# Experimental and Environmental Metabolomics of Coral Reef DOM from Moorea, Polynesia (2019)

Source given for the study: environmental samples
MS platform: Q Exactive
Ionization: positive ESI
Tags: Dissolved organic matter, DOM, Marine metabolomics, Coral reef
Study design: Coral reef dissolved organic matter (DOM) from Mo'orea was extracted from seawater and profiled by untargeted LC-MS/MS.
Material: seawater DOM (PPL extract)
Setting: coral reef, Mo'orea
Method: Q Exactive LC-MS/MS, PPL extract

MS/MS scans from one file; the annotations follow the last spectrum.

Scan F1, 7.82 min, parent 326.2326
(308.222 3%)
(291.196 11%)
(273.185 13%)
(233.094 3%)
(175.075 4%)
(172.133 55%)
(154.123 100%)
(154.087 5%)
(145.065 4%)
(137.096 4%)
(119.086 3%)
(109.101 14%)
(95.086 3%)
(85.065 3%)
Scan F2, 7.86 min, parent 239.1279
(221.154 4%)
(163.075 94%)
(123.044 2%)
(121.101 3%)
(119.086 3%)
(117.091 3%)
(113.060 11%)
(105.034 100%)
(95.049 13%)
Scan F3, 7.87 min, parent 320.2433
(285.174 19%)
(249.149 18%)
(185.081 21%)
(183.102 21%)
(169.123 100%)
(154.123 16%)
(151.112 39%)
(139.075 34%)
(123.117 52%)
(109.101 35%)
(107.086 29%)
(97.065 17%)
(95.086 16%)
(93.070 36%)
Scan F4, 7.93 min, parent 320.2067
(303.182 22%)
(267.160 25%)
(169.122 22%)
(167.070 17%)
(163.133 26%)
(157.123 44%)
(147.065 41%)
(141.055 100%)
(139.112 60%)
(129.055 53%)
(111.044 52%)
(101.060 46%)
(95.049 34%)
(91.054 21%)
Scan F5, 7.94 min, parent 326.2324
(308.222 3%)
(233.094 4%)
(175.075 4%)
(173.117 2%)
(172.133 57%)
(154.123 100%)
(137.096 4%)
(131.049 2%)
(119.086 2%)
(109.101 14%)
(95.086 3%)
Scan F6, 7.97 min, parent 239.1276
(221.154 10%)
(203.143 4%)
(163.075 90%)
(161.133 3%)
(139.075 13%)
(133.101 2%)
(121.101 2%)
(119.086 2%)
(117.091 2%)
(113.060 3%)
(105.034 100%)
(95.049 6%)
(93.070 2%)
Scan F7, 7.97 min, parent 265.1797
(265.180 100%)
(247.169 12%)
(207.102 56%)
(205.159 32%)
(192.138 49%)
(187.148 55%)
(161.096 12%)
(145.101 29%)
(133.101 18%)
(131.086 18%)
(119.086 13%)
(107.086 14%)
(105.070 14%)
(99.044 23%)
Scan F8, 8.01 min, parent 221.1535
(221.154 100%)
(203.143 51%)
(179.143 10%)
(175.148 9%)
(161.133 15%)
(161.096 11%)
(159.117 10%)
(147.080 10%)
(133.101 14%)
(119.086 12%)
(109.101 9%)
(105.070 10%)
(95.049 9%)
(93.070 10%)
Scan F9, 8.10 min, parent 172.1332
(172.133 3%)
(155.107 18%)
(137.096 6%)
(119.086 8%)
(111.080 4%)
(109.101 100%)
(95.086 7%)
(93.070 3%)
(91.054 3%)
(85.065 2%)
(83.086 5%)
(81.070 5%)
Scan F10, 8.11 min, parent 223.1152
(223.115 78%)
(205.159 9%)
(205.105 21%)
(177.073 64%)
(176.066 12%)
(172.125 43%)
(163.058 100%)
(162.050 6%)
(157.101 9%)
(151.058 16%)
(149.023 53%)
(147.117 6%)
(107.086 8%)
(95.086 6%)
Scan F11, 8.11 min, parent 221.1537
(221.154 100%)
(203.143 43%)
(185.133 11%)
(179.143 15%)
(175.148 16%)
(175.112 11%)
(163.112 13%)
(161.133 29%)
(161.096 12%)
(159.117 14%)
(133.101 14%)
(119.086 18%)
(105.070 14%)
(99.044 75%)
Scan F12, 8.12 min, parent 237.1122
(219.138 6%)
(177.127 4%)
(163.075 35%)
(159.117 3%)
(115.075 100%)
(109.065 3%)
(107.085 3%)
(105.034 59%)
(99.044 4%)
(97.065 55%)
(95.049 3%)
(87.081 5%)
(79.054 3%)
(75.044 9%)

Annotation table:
F1 (326.2326): Composition C18H32NO4+; not identified further. Confidence 1.00.
Peak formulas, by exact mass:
109.101: C8H13+
137.096: C9H13O+
154.087: C8H12NO2+
154.123: C9H16NO+
172.133: C9H18NO2+
273.185: C18H25O2+
291.196: C18H27O3+
F2 (239.1279): Ion C13H19O4+, likely [M+H]+ of C13H18O4; structure open. Likely class: Benzene and substituted derivatives.
Peak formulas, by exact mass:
95.049: C6H7O+
105.034: C7H5O+
113.060: C6H9O2+
163.075: C10H11O2+
F3 (320.2433): Composition C16H34NO5+; not identified further. This ion alone may not settle the call. Confidence 0.94.
Peak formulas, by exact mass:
93.070: C7H9+
95.086: C7H11+
97.065: C6H9O+
107.086: C8H11+
109.101: C8H13+
123.117: C9H15+
139.075: C8H11O2+
151.112: C10H15O+
154.123: C9H16NO+
169.123: C10H17O2+
F4 (320.2067): Ion C15H30NO6+, likely [M+NH4]+ of C15H26O6; structure open. Confidence 0.96.
Peak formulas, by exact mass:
91.054: C7H7+
95.049: C6H7O+
101.060: C5H9O2+
111.044: C6H7O2+
129.055: C6H9O3+
139.112: C9H15O+
141.055: C7H9O3+
147.065: C6H11O4+
157.123: C9H17O2+
163.133: C8H19O3+
167.070: C9H11O3+
169.122: C10H17O2+
267.160: C15H23O4+
F5 (326.2324): Composition C18H32NO4+; not identified further.
Peak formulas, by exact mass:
109.101: C8H13+
154.123: C9H16NO+
172.133: C9H18NO2+
F6 (239.1276): Ion C13H19O4+, likely [M+H]+ of C13H18O4; structure open. Likely class: Benzene and substituted derivatives. Confidence 0.98.
Peak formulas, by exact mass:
95.049: C6H7O+
105.034: C7H5O+
139.075: C8H11O2+
163.075: C10H11O2+
F7 (265.1797): Composition C16H25O3+; not identified further.
Peak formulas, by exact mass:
99.044: C5H7O2+
105.070: C8H9+
107.086: C8H11+
119.086: C9H11+
131.086: C10H11+
133.101: C10H13+
145.101: C11H13+
161.096: C11H13O+
187.148: C14H19+
205.159: C14H21O+
207.102: C12H15O3+
247.169: C16H23O2+
265.180: C16H25O3+ (precursor)
F8 (221.1535): Composition C14H21O2+; not identified further. Confidence 0.99.
Peak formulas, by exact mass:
93.070: C7H9+
95.049: C6H7O+
105.070: C8H9+
109.101: C8H13+
119.086: C9H11+
133.101: C10H13+
147.080: C10H11O+
159.117: C12H15+
161.096: C11H13O+
161.133: C12H17+
175.148: C13H19+
179.143: C12H19O+
203.143: C14H19O+
221.154: C14H21O2+ (precursor)
F9 (172.1332): Composition C9H18NO2+; not identified further.
Peak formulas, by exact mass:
81.070: C6H9+
83.086: C6H11+
95.086: C7H11+
109.101: C8H13+
119.086: C9H11+
137.096: C9H13O+
155.107: C9H15O2+
172.133: C9H18NO2+ (precursor)
F10 (223.1152): Composition C13H19OS+; not identified further.
Peak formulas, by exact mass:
95.086: C7H11+
107.086: C8H11+
147.117: C11H15+
151.058: C9H11S+
157.101: C12H13+
163.058: C10H11S+
172.125: C13H16+•
176.066: C11H12S+•
177.073: C11H13S+
205.105: C13H17S+
223.115: C13H19OS+ (precursor)
F11 (221.1537): Composition C14H21O2+; not identified further.
Peak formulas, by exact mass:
99.044: C5H7O2+
105.070: C8H9+
119.086: C9H11+
133.101: C10H13+
159.117: C12H15+
161.096: C11H13O+
161.133: C12H17+
163.112: C11H15O+
175.112: C12H15O+
175.148: C13H19+
179.143: C12H19O+
185.133: C14H17+
203.143: C14H19O+
221.154: C14H21O2+ (precursor)
F12 (237.1122): Ion C13H17O4+, likely [M+H]+ of C13H16O4; structure open. Likely class: Benzene and substituted derivatives. Confidence 0.95.
Peak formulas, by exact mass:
75.044: C3H7O2+
87.081: C5H11O+
97.065: C6H9O+
99.044: C5H7O2+
105.034: C7H5O+
115.075: C6H11O2+
163.075: C10H11O2+
